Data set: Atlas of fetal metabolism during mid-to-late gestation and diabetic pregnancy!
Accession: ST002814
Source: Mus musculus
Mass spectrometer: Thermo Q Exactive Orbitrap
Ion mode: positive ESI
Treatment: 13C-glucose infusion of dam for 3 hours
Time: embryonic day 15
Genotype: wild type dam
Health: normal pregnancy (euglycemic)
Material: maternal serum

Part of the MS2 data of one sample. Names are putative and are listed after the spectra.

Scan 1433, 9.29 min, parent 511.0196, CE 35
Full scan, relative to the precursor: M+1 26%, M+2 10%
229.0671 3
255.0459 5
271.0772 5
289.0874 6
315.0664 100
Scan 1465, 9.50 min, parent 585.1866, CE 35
114.0550 2
132.0653 26 C5H10NO3+
160.0601 100 C6H10NO4+
247.0921 4
293.0970 10 C10H17N2O8+
Scan 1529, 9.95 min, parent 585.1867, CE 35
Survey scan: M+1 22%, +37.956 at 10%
132.0654 24 C5H10NO3+
160.0602 100 C6H10NO4+
247.0923 3
293.0971 10 C10H17N2O8+
Scan 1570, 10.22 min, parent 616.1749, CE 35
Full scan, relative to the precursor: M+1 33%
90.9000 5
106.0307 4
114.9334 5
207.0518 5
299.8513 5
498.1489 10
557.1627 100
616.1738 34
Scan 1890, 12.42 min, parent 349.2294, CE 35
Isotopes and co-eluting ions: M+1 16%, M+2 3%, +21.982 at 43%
60.0564 4
70.0656 3
116.0705 5 C5H10NO2+
130.0973 3
158.0919 5 C6H12N3O2+
175.1187 100 C6H15N4O2+

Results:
1433 (511.0196): Not annotated.
1465 (585.1866): Composition C20H33N4O16+; not identified further. Likely class: Carboxylic acids and derivatives.
Ranked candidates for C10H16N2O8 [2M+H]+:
- EDTA, O=C(O)CN(CCN(CC(=O)O)CC(=O)O)CC(=O)O: 0.30
- other: 0.70
1529 (585.1867): Composition C20H33N4O16+; not identified further. Likely class: Carboxylic acids and derivatives.
Ranked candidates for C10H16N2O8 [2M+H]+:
- EDTA, O=C(O)CN(CCN(CC(=O)O)CC(=O)O)CC(=O)O: 0.30
- other: 0.70
1570 (616.1749): Unassigned.
1890 (349.2294): Composition C12H29N8O4+; not identified further. Likely class: Carboxylic acids and derivatives.
